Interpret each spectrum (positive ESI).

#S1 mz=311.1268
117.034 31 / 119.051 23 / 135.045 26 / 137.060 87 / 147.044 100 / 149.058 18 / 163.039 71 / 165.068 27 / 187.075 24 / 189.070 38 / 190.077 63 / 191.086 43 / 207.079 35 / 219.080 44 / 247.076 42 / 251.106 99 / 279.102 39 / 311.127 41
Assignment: Ion formula C19H19O4+; adduct and structure open. (p = 0.92). Observed at 705 s.
Peak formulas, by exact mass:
  117.034 = C8H5O+
  135.045 = C8H7O2+
  137.060 = C8H9O2+
  147.044 = C9H7O2+
  163.039 = C9H7O3+
  187.075 = C12H11O2+
  189.070 = C15H9+
  190.077 = C15H10+•
  191.086 = C15H11+
  219.080 = C16H11O+
  247.076 = C17H11O2+
  251.106 = C17H15O2+
  279.102 = C18H15O3+
  311.127 = C19H19O4+ (precursor)

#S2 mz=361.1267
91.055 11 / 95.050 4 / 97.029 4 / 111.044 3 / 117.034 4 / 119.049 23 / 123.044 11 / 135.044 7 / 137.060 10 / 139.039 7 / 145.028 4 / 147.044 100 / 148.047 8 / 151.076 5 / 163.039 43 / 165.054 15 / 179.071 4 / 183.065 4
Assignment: Likely formula C19H20O7 ([M+H]+, ion C19H21O7+). (p = 0.73). Observed at 715 s.
Peak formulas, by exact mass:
  91.055 = C7H7+
  95.050 = C6H7O+
  97.029 = C5H5O2+
  119.049 = C8H7O+
  123.044 = C7H7O2+
  135.044 = C8H7O2+
  137.060 = C8H9O2+
  139.039 = C7H7O3+
  147.044 = C9H7O2+
  151.076 = C9H11O2+
  163.039 = C9H7O3+
  165.054 = C9H9O3+

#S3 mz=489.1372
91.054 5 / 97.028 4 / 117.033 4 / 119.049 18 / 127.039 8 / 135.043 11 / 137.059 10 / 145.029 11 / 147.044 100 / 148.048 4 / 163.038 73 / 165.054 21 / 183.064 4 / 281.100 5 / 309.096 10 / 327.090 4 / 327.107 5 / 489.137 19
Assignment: Ion formula C24H25O11+; adduct and structure open. (p = 0.98). Observed at 715 s.
Peak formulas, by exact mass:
  91.054 = C7H7+
  117.033 = C8H5O+
  119.049 = C8H7O+
  127.039 = C6H7O3+
  137.059 = C8H9O2+
  145.029 = C9H5O2+
  147.044 = C9H7O2+
  163.038 = C9H7O3+
  165.054 = C9H9O3+
  309.096 = C15H17O7+
  327.107 = C15H19O8+
  489.137 = C24H25O11+ (precursor)

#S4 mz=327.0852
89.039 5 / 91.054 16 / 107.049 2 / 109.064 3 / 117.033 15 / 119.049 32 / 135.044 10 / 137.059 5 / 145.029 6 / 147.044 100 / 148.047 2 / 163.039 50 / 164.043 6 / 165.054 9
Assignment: Ion formula C18H15O6+; adduct and structure open. (p = 0.97). Observed at 715 s.
Peak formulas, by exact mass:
  89.039 = C7H5+
  91.054 = C7H7+
  117.033 = C8H5O+
  119.049 = C8H7O+
  135.044 = C8H7O2+
  137.059 = C8H9O2+
  145.029 = C9H5O2+
  147.044 = C9H7O2+
  163.039 = C9H7O3+
  165.054 = C9H9O3+

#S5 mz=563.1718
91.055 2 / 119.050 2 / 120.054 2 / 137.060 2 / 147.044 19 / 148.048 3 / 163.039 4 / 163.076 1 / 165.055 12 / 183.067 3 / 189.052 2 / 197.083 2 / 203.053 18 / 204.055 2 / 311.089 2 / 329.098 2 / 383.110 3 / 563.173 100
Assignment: Likely formula C25H32O13 ([M+Na]+, ion C25H32NaO13+). (p = 0.95). Observed at 715 s.
Peak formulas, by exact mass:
  91.055 = C7H7+
  137.060 = C8H9O2+
  147.044 = C9H7O2+
  163.039 = C9H7O3+
  163.076 = C10H11O2+
  165.055 = C9H9O3+
  189.052 = C9H10NaO3+
  203.053 = C6H12NaO6+
  311.089 = C16H16NaO5+
  383.110 = C19H20NaO7+
  563.173 = C25H32NaO13+ (precursor)

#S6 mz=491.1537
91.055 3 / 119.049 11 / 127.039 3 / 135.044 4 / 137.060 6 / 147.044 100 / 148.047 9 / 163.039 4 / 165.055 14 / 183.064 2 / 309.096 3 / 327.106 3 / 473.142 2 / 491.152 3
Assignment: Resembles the [M+H]+ spectrum of [(4E)-7-acetyloxy-6-hydroxy-2-methyl-10-oxo-2,3,6,7,8,9-hexahydrooxecin-3-yl] (E)-but-2-enoate (O=C(C=Cc1ccc(O)cc1)OCC1OC(OC(=O)C=Cc2ccc(O)cc2)C(O)C(O)C1O, m/z 473.1442); the precursor differs by +H2O. (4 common, 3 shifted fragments) Ion formula C24H27O11+. Most simply water added: a hydrated form, or a less dehydrated ion of the same compound, position undetermined. Treat the relationship as a lead only. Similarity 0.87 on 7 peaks. Observed at 719 s.
Peak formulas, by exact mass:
  91.055 = C7H7+
  119.049 = C8H7O+
  127.039 = C6H7O3+
  137.060 = C8H9O2+
  147.044 = C9H7O2+
  165.055 = C9H9O3+
  183.064 = C9H11O4+
  309.096 = C15H17O7+
  491.152 = C24H27O11+ (precursor)

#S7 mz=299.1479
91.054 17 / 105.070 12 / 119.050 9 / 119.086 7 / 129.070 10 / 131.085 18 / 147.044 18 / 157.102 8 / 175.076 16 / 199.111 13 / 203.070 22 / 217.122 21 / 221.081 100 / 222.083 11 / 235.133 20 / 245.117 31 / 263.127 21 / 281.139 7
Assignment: Likely formula C15H22O6 ([M+H]+, ion C15H23O6+). (p = 0.94). Observed at 721 s.
Peak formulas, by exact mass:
  91.054 = C7H7+
  105.070 = C8H9+
  119.050 = C8H7O+
  119.086 = C9H11+
  129.070 = C10H9+
  131.085 = C10H11+
  147.044 = C9H7O2+
  157.102 = C12H13+
  199.111 = C14H15O+
  203.070 = C12H11O3+
  217.122 = C14H17O2+
  221.081 = C12H13O4+
  235.133 = C14H19O3+
  245.117 = C15H17O3+
  281.139 = C15H21O5+

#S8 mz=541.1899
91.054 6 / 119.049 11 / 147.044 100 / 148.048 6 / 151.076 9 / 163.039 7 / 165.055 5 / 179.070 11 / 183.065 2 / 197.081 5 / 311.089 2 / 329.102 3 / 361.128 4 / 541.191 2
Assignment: Likely formula C25H32O13 ([M+H]+, ion C25H33O13+). (p = 0.95). Observed at 721 s.
Chance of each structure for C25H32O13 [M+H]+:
  COC1CC2C(OC(=O)C=Cc3ccc(O)cc3)C3OC3(CO)C2C(OC2OC(CO)C(O)C(O)C2O)O1 (in silico): 0.08
  CC1(O)C(OC(=O)C=Cc2ccc(O)cc2)CC2(O)C(CO)=COC(OC3OC(CO)C(O)C(O)C3O)C21 (in silico): 0.03
  COC1C2C=COC(OC3OC(CO)C(O)C(O)C3O)C2C(O)(COC(=O)C=Cc2ccc(O)cc2)C1O (in silico): 0.03
  something else: 0.86
Peak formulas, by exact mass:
  91.054 = C7H7+
  119.049 = C8H7O+
  147.044 = C9H7O2+
  151.076 = C9H11O2+
  163.039 = C9H7O3+
  165.055 = C9H9O3+
  179.070 = C10H11O3+
  197.081 = C10H13O4+
  361.128 = C19H21O7+
  541.191 = C25H33O13+ (precursor)

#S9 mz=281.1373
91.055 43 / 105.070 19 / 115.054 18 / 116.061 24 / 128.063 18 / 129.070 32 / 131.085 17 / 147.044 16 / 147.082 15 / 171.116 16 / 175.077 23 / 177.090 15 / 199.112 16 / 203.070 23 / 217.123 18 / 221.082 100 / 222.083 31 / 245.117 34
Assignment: Likely formula C15H20O5 ([M+H]+, ion C15H21O5+). (p = 0.93). Observed at 723 s.
Chance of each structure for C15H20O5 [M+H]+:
  Koningic acid, CC(C)C1CCC2(CO2)C2C(=O)OCC(C(=O)O)=CC12: 0.17
  CC(C)C1CCC2=C(C(=O)OC2)C1C=C(CO)C(=O)O: 0.04
  something else: 0.79
Peak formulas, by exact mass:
  91.055 = C7H7+
  105.070 = C8H9+
  115.054 = C9H7+
  116.061 = C9H8+•
  128.063 = C10H8+•
  129.070 = C10H9+
  131.085 = C10H11+
  147.044 = C9H7O2+
  171.116 = C13H15+
  177.090 = C11H13O2+
  199.112 = C14H15O+
  203.070 = C12H11O3+
  217.123 = C14H17O2+
  221.082 = C12H13O4+
  245.117 = C15H17O3+

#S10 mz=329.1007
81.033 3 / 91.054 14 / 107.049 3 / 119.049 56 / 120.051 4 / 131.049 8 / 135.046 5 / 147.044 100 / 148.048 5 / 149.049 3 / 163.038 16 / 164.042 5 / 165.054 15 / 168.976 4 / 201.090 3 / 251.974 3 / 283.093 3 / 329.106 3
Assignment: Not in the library, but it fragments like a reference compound (O=C(CCc1ccc(O)cc1)N=C(Cc1ccc(O)cc1)C(=O)O) offset by +0.9840 = +O -HN. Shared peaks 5, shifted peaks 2. Ion C18H17O6+, neutral C18H16O6. The scaffold is a hypothesis. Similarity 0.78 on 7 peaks. Observed at 726 s.
Peak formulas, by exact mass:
  91.054 = C7H7+
  119.049 = C8H7O+
  147.044 = C9H7O2+
  163.038 = C9H7O3+
  329.106 = C18H17O6+ (precursor)

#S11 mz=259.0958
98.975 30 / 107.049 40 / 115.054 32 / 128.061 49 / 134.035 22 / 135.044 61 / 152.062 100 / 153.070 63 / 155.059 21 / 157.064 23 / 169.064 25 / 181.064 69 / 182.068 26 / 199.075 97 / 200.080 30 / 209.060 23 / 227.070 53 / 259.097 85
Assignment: Level 3: C15H14O4 | [M+H]+ | Isorhapontigenin or isomer | COc1cc(C=Cc2cc(O)cc(O)c2)ccc1O. Observed at 728 s.
Peak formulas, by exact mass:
  107.049 = C7H7O+
  128.061 = C10H8+•
  135.044 = C8H7O2+
  152.062 = C12H8+•
  153.070 = C12H9+
  157.064 = C11H9O+
  169.064 = C12H9O+
  181.064 = C13H9O+
  199.075 = C13H11O2+
  209.060 = C14H9O2+
  227.070 = C14H11O3+
  259.097 = C15H15O4+ (precursor)

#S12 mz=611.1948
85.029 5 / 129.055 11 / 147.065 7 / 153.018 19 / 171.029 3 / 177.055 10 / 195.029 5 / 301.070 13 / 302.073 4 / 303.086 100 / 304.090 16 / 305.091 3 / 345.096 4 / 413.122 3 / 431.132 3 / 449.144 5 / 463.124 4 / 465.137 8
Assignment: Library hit: Hesperidin; C28H34O15; [M+H]+; COc1ccc(C2CC(=O)c3c(O)cc(OC4OC(COC5OC(C)C(O)C(O)C5O)C(O)C(O)C4O)cc3O2)cc1O. The isomer Neohesperidin (COc1ccc(C2CC(=O)c3c(O)cc(OC4OC(CO)C(O)C(O)C4OC4OC(C)C(O)C(O)C4O)cc3O2)cc1O) fits about as well. Observed at 730 s.
Peak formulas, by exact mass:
  85.029 = C4H5O2+
  129.055 = C6H9O3+
  153.018 = C7H5O4+
  171.029 = C7H7O5+
  177.055 = C10H9O3+
  195.029 = C9H7O5+
  301.070 = C16H13O6+
  303.086 = C16H15O6+
  345.096 = C18H17O7+
  413.122 = C22H21O8+
  431.132 = C22H23O9+
  449.144 = C22H25O10+

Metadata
Organism: Stereospermum acuminatissimum
Study design: Dereplication of iridoid-type compounds in an extract of Stereospermum acuminatissimum using GNPS molecular networking.
Project: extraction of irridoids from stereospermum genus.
